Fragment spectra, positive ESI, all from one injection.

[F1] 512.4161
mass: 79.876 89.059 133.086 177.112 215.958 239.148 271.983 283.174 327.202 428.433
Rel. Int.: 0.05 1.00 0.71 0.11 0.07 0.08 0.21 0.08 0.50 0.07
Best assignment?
C26H58NO8+; most likely C26H54O8 as [M+NH4]+. No structure assigned. Class: Organooxygen compounds. Retention 9.1 min.
Assigned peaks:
- 89.059 C4H9O2+
- 133.086 C6H13O3+
- 177.112 C8H17O4+
- 239.148 C10H23O6+
- 283.174 C12H27O7+
Possible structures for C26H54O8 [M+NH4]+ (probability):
- Dodecylheptaglycol, CCCCCCCCCCCCOCCOCCOCCOCCOCCOCCOCCO 0.30
- CCCCCCCCCCC(C)OCCOCCOCCOCCOCCOCCOCCO (in silico) 0.05
- something else 0.65

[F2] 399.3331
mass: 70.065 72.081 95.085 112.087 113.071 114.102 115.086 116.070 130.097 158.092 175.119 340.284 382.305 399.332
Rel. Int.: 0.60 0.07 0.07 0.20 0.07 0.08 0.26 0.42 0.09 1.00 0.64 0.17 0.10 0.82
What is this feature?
C21H43N4O3+; most likely C21H42N4O3 as [M+H]+. No structure assigned. Class: Carboxylic acids and derivatives. Retention 9.1 min.
Assigned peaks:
- 70.065 C4H8N+
- 72.081 C4H10N+
- 95.085 C7H11+
- 112.087 C5H10N3+
- 113.071 C5H9N2O+
- 114.102 C5H12N3+
- 115.086 C5H11N2O+
- 116.070 C5H10NO2+
- 130.097 C5H12N3O+
- 158.092 C6H12N3O2+
- 175.119 C6H15N4O2+
- 340.284 C20H38NO3+ (loss of CH5N3)
- 382.305 C21H40N3O3+ (loss of NH3)
- 399.332 C21H43N4O3+ precursor

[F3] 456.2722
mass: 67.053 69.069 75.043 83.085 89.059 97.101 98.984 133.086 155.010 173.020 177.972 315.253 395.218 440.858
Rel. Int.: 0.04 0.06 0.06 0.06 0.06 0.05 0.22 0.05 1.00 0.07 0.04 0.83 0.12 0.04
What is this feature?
Composition C20H43NO8P+; not identified further. Retention 9.1 min.
Assigned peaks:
- 69.069 C5H9+
- 75.043 C3H7O2+
- 83.085 C6H11+
- 89.059 C4H9O2+
- 97.101 C7H13+
- 98.984 H4O4P+
- 133.086 C6H13O3+
- 155.010 C3H8O5P+
- 173.020 C3H10O6P+
- 315.253 C18H35O4+ (loss of C2H8NO4P)
- 395.218 C18H36O7P+ (loss of C2H7NO)

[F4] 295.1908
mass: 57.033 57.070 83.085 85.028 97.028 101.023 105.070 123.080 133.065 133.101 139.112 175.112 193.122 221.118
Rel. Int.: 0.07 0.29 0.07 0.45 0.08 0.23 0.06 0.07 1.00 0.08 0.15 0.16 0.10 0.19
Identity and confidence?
Composition C17H27O4+; not identified further. Retention 9.2 min.
Assigned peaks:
- 57.033 C3H5O+
- 57.070 C4H9+
- 83.085 C6H11+
- 85.028 C4H5O2+
- 97.028 C5H5O2+ (loss of C12H22O2)
- 101.023 C4H5O3+ (loss of C13H22O)
- 105.070 C8H9+ (loss of C9H18O4)
- 123.080 C8H11O+ (loss of C9H16O3)
- 133.065 C9H9O+ (loss of C8H18O3)
- 133.101 C10H13+ (loss of C7H14O4)
- 139.112 C9H15O+ (loss of C8H12O3)
- 175.112 C12H15O+ (loss of C5H12O3)
- 193.122 C12H17O2+ (loss of C5H10O2)
- 221.118 C13H17O3+ (loss of C4H10O)

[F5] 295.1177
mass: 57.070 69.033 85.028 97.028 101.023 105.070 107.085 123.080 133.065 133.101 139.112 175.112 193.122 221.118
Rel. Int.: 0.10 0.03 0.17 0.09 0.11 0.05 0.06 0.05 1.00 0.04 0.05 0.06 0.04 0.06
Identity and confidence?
Composition C15H19O6+; not identified further. Retention 9.2 min.
Assigned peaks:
- 57.070 C4H9+
- 85.028 C4H5O2+
- 97.028 C5H5O2+ (loss of C10H14O4)
- 101.023 C4H5O3+ (loss of C11H14O3)
- 105.070 C8H9+ (loss of C7H10O6)
- 107.085 C8H11+ (loss of C7H8O6)
- 123.080 C8H11O+ (loss of C7H8O5)
- 133.065 C9H9O+ (loss of C6H10O5)
- 139.112 C9H15O+ (loss of C6H4O5)
- 175.112 C12H15O+ (loss of C3H4O5)
- 221.118 C13H17O3+ (loss of C2H2O3)

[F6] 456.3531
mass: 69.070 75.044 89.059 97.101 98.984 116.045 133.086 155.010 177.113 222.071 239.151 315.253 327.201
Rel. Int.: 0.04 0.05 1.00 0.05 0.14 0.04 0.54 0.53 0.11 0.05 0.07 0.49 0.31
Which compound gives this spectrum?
C22H50NO8+; most likely C22H46O8 as [M+NH4]+. No structure assigned. Class: Organooxygen compounds. Retention 9.2 min.
Assigned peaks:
- 69.070 C5H9+
- 75.044 C3H7O2+
- 89.059 C4H9O2+
- 97.101 C7H13+
- 133.086 C6H13O3+
- 177.113 C8H17O4+
- 327.201 C14H31O8+ (loss of C8H19N)
Possible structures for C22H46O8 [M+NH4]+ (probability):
- CCCCCCCCOCCOCCOCCOCCOCCOCCOCCO 0.14
- CCCCC(CC)COCCOCCOCCOCCOCCOCCOCCO 0.03
- something else 0.83

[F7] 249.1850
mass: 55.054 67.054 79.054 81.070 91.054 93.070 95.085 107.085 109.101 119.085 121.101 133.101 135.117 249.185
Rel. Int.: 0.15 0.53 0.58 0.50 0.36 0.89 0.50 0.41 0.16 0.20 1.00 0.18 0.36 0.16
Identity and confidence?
Composition C16H25O2+; not identified further. Retention 9.2 min.
Assigned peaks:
- 55.054 C4H7+ (loss of C12H18O2)
- 67.054 C5H7+ (loss of C11H18O2)
- 79.054 C6H7+ (loss of C10H18O2)
- 81.070 C6H9+ (loss of C10H16O2)
- 91.054 C7H7+ (loss of C9H18O2)
- 93.070 C7H9+ (loss of C9H16O2)
- 95.085 C7H11+ (loss of C9H14O2)
- 107.085 C8H11+ (loss of C8H14O2)
- 109.101 C8H13+ (loss of C8H12O2)
- 119.085 C9H11+ (loss of C7H14O2)
- 121.101 C9H13+ (loss of C7H12O2)
- 133.101 C10H13+ (loss of C6H12O2)
- 135.117 C10H15+ (loss of C6H10O2)
- 249.185 C16H25O2+ precursor

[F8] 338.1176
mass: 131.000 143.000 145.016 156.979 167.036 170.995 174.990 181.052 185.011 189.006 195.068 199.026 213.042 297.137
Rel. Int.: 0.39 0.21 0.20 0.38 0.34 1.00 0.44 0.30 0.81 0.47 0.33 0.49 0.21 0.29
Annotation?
No annotation. Retention 9.2 min.

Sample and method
Species: Amycolatopsis japonicum
Acquired on: Orbitrap ID-X
Preparation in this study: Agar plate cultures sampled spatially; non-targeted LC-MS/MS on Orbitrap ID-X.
Sample metadata: setting: agar plate
Project: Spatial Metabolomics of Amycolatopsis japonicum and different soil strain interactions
